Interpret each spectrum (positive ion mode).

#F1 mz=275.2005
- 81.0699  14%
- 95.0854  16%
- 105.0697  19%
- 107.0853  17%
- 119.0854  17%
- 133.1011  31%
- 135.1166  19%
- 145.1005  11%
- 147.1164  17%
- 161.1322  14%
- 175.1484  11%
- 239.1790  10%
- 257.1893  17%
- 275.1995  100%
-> The ion is C18H27O2+. Likely class: Fatty Acyls. Confidence 1.00. Retention 5.2 min.
Peak assignments: m/z 275.1995 C18H27O2+ (precursor) | m/z 257.1893 C18H25O+ loss of H2O | m/z 239.1790 C18H23+ loss of 2 H2O | m/z 175.1484 C13H19+ loss of C5H8O2 | m/z 161.1322 C12H17+ loss of C6H10O2 | m/z 147.1164 C11H15+ loss of C7H12O2 | m/z 145.1005 C11H13+ loss of C7H14O2 | m/z 135.1166 C10H15+ loss of C8H12O2 | m/z 133.1011 C10H13+ loss of C8H14O2 | m/z 119.0854 C9H11+ loss of C9H16O2 | m/z 107.0853 C8H11+ loss of C10H16O2 | m/z 105.0697 C8H9+ loss of C10H18O2 | m/z 95.0854 C7H11+ loss of C11H16O2 | m/z 81.0699 C6H9+ loss of C12H18O2

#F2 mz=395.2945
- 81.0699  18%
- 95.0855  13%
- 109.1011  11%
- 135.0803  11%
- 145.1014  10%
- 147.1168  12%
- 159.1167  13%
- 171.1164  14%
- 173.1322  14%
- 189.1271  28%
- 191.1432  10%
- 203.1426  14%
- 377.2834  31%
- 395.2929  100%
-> The ion is C27H39O2+. Confidence 1.00. Retention 5.2 min.
Ranked candidates: Calcipotriol, C=C1C(=CC=C2CCCC3(C)C2CCC3C(C)C=CC(O)C2CC2)CC(O)CC1O as [M+H-H2O]+ 18% | 7,8-Dehydro-beta-micropteroxanthin, CC(C#CC1=C(C)CC(O)CC1(C)C)=CC=CC(C)=CC=CC=C(C)CCCO as [M+H]+ 5% | C=C1CCC(O)CC1=CC=C1CCCC2(C)C(C(C)CC#CC(C)(C)O)=CCC12 as [M+H]+ 3% | something else 74%
Peak assignments: m/z 395.2929 C27H39O2+ (precursor) | m/z 377.2834 C27H37O+ loss of H2O | m/z 203.1426 C14H19O+ loss of C13H20O | m/z 191.1432 C13H19O+ | m/z 189.1271 C13H17O+ | m/z 173.1322 C13H17+ | m/z 171.1164 C13H15+ | m/z 159.1167 C12H15+ | m/z 147.1168 C11H15+ | m/z 145.1014 C11H13+ | m/z 135.0803 C9H11O+ | m/z 109.1011 C8H13+ | m/z 95.0855 C7H11+ | m/z 81.0699 C6H9+

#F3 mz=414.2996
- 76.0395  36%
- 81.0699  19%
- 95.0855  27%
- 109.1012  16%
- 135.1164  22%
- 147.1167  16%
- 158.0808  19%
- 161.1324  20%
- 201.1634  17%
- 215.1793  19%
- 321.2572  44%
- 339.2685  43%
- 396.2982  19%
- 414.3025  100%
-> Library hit: Glycoursodeoxycholic acid; C26H43NO5; [M+H-2H2O]+; CC(CCC(=O)NCC(=O)O)C1CCC2C3C(O)CC4CC(O)CCC4(C)C3CCC12C. Ambiguous: glycodeoxycholic acid (CC(CCC(=O)NCC(=O)O)C1CCC2C3CCC4CC(O)CCC4(C)C3CC(O)C12C) fits too. Retention 5.2 min.
Peak assignments: m/z 414.3025 C26H40NO3+ (precursor) | m/z 339.2685 C24H35O+ loss of C2H5NO2 | m/z 321.2572 C24H33+ loss of C2H7NO3 | m/z 215.1793 C16H23+ loss of C10H17NO3 | m/z 201.1634 C15H21+ | m/z 161.1324 C12H17+ | m/z 158.0808 C7H12NO3+ | m/z 147.1167 C11H15+ | m/z 135.1164 C10H15+ | m/z 109.1012 C8H13+ | m/z 95.0855 C7H11+ | m/z 81.0699 C6H9+ | m/z 76.0395 C2H6NO2+

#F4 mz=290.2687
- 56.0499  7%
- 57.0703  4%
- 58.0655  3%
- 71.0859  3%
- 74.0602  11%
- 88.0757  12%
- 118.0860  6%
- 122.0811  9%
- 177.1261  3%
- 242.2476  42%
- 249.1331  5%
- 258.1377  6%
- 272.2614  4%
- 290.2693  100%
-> The ion is C16H36NO3+. Confidence 0.99. Retention 5.2 min.
Peak assignments: m/z 290.2693 C16H36NO3+ (precursor) | m/z 242.2476 C15H32NO+ loss of CH4O2 | m/z 122.0811 C4H12NO3+ loss of C12H24 | m/z 118.0860 C5H12NO2+ loss of C11H24O | m/z 88.0757 C4H10NO+ | m/z 74.0602 C3H8NO+ | m/z 71.0859 C5H11+ | m/z 58.0655 C3H8N+ | m/z 57.0703 C4H9+ | m/z 56.0499 C3H6N+

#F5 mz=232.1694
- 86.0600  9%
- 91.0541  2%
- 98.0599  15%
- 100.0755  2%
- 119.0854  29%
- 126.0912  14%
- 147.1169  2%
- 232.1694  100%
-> The ion is C15H22NO+. Likely class: Benzene and substituted derivatives. Confidence 1.00. Retention 5.2 min.
Peak assignments: m/z 232.1694 C15H22NO+ (precursor) | m/z 147.1169 C11H15+ loss of C4H7NO | m/z 126.0912 C7H12NO+ loss of C8H10 | m/z 119.0854 C9H11+ loss of C6H11NO | m/z 100.0755 C5H10NO+ loss of C10H12 | m/z 98.0599 C5H8NO+ loss of C10H14 | m/z 91.0541 C7H7+ loss of C8H15NO | m/z 86.0600 C4H8NO+ loss of C11H14

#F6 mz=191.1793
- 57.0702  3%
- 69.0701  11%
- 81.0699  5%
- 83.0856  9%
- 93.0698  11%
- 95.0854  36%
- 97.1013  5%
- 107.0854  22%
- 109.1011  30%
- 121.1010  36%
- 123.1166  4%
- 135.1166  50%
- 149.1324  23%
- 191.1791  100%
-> The ion is C14H23+. Confidence 1.00. Retention 5.2 min.
Peak assignments: m/z 191.1791 C14H23+ (precursor) | m/z 149.1324 C11H17+ loss of C3H6 | m/z 135.1166 C10H15+ loss of C4H8 | m/z 123.1166 C9H15+ loss of C5H8 | m/z 121.1010 C9H13+ loss of C5H10 | m/z 109.1011 C8H13+ loss of C6H10 | m/z 107.0854 C8H11+ loss of C6H12 | m/z 97.1013 C7H13+ loss of C7H10 | m/z 95.0854 C7H11+ loss of C7H12 | m/z 93.0698 C7H9+ loss of C7H14 | m/z 83.0856 C6H11+ loss of C8H12 | m/z 81.0699 C6H9+ loss of C8H14 | m/z 69.0701 C5H9+ loss of C9H14 | m/z 57.0702 C4H9+ loss of C10H14

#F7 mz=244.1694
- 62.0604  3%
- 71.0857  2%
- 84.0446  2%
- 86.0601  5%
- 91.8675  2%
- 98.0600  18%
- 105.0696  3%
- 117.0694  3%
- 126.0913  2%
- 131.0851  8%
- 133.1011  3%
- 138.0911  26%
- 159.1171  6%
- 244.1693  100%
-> Best ion formula, uncertain: C16H22NO+. Confidence 0.88. Retention 5.3 min.
Peak assignments: m/z 244.1693 C16H22NO+ (precursor) | m/z 159.1171 C12H15+ loss of C4H7NO | m/z 138.0911 C8H12NO+ loss of C8H10 | m/z 133.1011 C10H13+ loss of C6H9NO | m/z 131.0851 C10H11+ loss of C6H11NO | m/z 126.0913 C7H12NO+ loss of C9H10 | m/z 117.0694 C9H9+ loss of C7H13NO | m/z 105.0696 C8H9+ loss of C8H13NO | m/z 98.0600 C5H8NO+ loss of C11H14 | m/z 86.0601 C4H8NO+ loss of C12H14 | m/z 84.0446 C4H6NO+ loss of C12H16 | m/z 71.0857 C5H11+ loss of C11H11NO | m/z 62.0604 C2H8NO+ loss of C14H14

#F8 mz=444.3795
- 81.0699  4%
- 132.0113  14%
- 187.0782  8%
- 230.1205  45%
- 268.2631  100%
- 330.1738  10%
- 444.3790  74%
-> No confident match or formula. Retention 5.3 min.

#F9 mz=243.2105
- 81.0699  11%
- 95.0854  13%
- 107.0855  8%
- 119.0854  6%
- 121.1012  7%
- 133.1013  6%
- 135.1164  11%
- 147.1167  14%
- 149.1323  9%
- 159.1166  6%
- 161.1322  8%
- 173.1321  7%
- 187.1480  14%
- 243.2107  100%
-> The ion is C18H27+. Confidence 1.00. Retention 5.4 min.
Peak assignments: m/z 243.2107 C18H27+ (precursor) | m/z 187.1480 C14H19+ loss of C4H8 | m/z 173.1321 C13H17+ loss of C5H10 | m/z 161.1322 C12H17+ loss of C6H10 | m/z 159.1166 C12H15+ loss of C6H12 | m/z 149.1323 C11H17+ loss of C7H10 | m/z 147.1167 C11H15+ loss of C7H12 | m/z 135.1164 C10H15+ loss of C8H12 | m/z 133.1013 C10H13+ loss of C8H14 | m/z 121.1012 C9H13+ loss of C9H14 | m/z 119.0854 C9H11+ loss of C9H16 | m/z 107.0855 C8H11+ loss of C10H16 | m/z 95.0854 C7H11+ loss of C11H16 | m/z 81.0699 C6H9+ loss of C12H18

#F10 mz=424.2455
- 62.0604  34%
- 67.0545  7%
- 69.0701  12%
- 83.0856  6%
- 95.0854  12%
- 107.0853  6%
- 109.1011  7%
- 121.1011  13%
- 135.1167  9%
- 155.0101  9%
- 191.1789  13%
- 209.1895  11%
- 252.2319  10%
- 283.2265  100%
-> lysophosphatidylethanolamine; LPE 14:1; C19H38NO7P; [M+H]+. The chain is known only by its carbons and double bonds. Retention 5.4 min.
Peak assignments: m/z 283.2265 C17H31O3+ loss of C2H8NO4P | m/z 252.2319 C16H30NO+ loss of C3H9O6P | m/z 209.1895 C14H25O+ | m/z 191.1789 C14H23+ | m/z 155.0101 C3H8O5P+ | m/z 135.1167 C10H15+ | m/z 121.1011 C9H13+ | m/z 109.1011 C8H13+ | m/z 107.0853 C8H11+ | m/z 95.0854 C7H11+ | m/z 83.0856 C6H11+ | m/z 69.0701 C5H9+ | m/z 67.0545 C5H7+ | m/z 62.0604 C2H8NO+

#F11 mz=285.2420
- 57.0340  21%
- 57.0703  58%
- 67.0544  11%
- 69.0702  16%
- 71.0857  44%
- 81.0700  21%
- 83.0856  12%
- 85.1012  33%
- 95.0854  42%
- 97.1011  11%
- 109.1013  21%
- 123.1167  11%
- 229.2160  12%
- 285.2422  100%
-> The ion is C17H33O3+. Confidence 1.00. Retention 5.4 min.
Peak assignments: m/z 285.2422 C17H33O3+ (precursor) | m/z 229.2160 C14H29O2+ loss of C3H4O | m/z 123.1167 C9H15+ loss of C8H18O3 | m/z 109.1013 C8H13+ loss of C9H20O3 | m/z 97.1011 C7H13+ loss of C10H20O3 | m/z 95.0854 C7H11+ loss of C10H22O3 | m/z 85.1012 C6H13+ | m/z 83.0856 C6H11+ | m/z 81.0700 C6H9+ | m/z 71.0857 C5H11+ | m/z 69.0702 C5H9+ | m/z 67.0544 C5H7+ | m/z 57.0703 C4H9+ | m/z 57.0340 C3H5O+

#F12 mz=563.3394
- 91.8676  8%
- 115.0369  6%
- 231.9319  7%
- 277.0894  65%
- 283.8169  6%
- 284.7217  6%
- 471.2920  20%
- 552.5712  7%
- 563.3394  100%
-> No annotation. Retention 5.5 min.

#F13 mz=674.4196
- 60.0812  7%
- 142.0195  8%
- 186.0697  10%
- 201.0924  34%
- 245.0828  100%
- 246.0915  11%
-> Unassigned. Retention 5.5 min.

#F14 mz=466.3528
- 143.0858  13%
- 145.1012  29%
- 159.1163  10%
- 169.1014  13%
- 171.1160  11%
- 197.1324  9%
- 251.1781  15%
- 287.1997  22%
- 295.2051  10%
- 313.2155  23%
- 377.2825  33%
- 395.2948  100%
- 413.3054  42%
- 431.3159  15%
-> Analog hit: trihydroxycholestanoic acid | CC(CCCC(C)C1CCC2C3C(O)CC4CC(O)CCC4(C)C3CC(O)C12C)C(=O)O | [M+NH4]+ | delta -2.0157 | -H2. Ion C27H48NO5+, neutral C27H44O5. Treat the relationship as a lead only. Retention 5.5 min.
Peak assignments: m/z 431.3159 C27H43O4+ loss of H2O + NH3 | m/z 413.3054 C27H41O3+ loss of 2 H2O + NH3 | m/z 395.2948 C27H39O2+ loss of H9NO3 | m/z 377.2825 C27H37O+ loss of H11NO4 | m/z 197.1324 C15H17+ | m/z 171.1160 C13H15+ | m/z 169.1014 C13H13+ | m/z 159.1163 C12H15+ | m/z 145.1012 C11H13+ | m/z 143.0858 C11H11+

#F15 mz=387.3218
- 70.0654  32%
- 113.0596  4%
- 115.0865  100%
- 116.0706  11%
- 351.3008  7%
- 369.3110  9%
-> [M+H]+ of C21H42N2O4. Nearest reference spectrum 3-hydroxyhexadecanoyl ornithine, CCCCCCCCCCCCCC(O)CC(=O)NC(CCCN)C(=O)O; the fit is partial, so an isomer is as likely. The isomer (3-hydroxypentadecanoyl)lysine fits about as well. Retention 5.5 min.
Peak assignments: m/z 369.3110 C21H41N2O3+ loss of H2O | m/z 351.3008 C21H39N2O2+ loss of 2 H2O | m/z 116.0706 C5H10NO2+ | m/z 115.0865 C5H11N2O+ | m/z 70.0654 C4H8N+

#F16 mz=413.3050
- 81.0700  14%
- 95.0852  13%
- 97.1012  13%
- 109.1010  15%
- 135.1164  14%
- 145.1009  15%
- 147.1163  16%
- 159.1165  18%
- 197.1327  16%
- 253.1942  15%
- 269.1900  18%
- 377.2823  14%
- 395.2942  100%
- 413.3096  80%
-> Unknown. Retention 5.5 min.

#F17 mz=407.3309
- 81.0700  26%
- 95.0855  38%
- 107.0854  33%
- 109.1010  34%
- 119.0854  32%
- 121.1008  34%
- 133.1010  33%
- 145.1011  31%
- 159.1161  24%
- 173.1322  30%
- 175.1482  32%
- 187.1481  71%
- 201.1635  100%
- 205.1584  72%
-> The ion is C29H43O+. Confidence 0.97. Retention 5.5 min.
Peak assignments: m/z 205.1584 C14H21O+ | m/z 201.1635 C15H21+ | m/z 187.1481 C14H19+ | m/z 175.1482 C13H19+ | m/z 173.1322 C13H17+ | m/z 159.1161 C12H15+ | m/z 145.1011 C11H13+ | m/z 133.1010 C10H13+ | m/z 121.1008 C9H13+ | m/z 119.0854 C9H11+ | m/z 109.1010 C8H13+ | m/z 107.0854 C8H11+ | m/z 95.0855 C7H11+ | m/z 81.0700 C6H9+

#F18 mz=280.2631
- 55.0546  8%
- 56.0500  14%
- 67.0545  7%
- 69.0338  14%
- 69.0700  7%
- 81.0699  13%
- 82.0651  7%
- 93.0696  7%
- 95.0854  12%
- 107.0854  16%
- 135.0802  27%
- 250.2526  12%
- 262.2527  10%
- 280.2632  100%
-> The ion is C18H34NO+. Confidence 0.92. Retention 5.6 min.
Peak assignments: m/z 280.2632 C18H34NO+ (precursor) | m/z 262.2527 C18H32N+ loss of H2O | m/z 250.2526 C17H32N+ loss of CH2O | m/z 135.0802 C9H11O+ loss of C9H23N | m/z 107.0854 C8H11+ loss of C10H23NO | m/z 95.0854 C7H11+ loss of C11H23NO | m/z 93.0696 C7H9+ loss of C11H25NO | m/z 82.0651 C5H8N+ loss of C13H26O | m/z 81.0699 C6H9+ loss of C12H25NO | m/z 69.0700 C5H9+ | m/z 69.0338 C4H5O+ | m/z 67.0545 C5H7+ | m/z 56.0500 C3H6N+ | m/z 55.0546 C4H7+

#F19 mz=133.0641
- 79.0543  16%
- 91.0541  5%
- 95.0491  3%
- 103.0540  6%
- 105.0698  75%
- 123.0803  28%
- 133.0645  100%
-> The ion is C9H9O+. Confidence 1.00. Retention 5.6 min.
Peak assignments: m/z 133.0645 C9H9O+ (precursor) | m/z 105.0698 C8H9+ loss of CO | m/z 103.0540 C8H7+ loss of CH2O | m/z 95.0491 C6H7O+ loss of C3H2 | m/z 91.0541 C7H7+ loss of C2H2O | m/z 79.0543 C6H7+ loss of C3H2O

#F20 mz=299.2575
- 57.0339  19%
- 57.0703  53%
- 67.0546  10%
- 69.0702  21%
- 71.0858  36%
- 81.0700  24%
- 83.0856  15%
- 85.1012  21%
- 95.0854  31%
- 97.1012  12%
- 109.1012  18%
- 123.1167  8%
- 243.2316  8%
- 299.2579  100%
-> The ion is C18H35O3+. Confidence 1.00. Retention 5.6 min.
Peak assignments: m/z 299.2579 C18H35O3+ (precursor) | m/z 243.2316 C15H31O2+ loss of C3H4O | m/z 123.1167 C9H15+ loss of C9H20O3 | m/z 109.1012 C8H13+ loss of C10H22O3 | m/z 97.1012 C7H13+ | m/z 95.0854 C7H11+ | m/z 85.1012 C6H13+ | m/z 83.0856 C6H11+ | m/z 81.0700 C6H9+ | m/z 71.0858 C5H11+ | m/z 69.0702 C5H9+ | m/z 67.0546 C5H7+ | m/z 57.0703 C4H9+ | m/z 57.0339 C3H5O+

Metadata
Source given for the study: environmental samples
Mass spectrometer: Q Exactive
Method: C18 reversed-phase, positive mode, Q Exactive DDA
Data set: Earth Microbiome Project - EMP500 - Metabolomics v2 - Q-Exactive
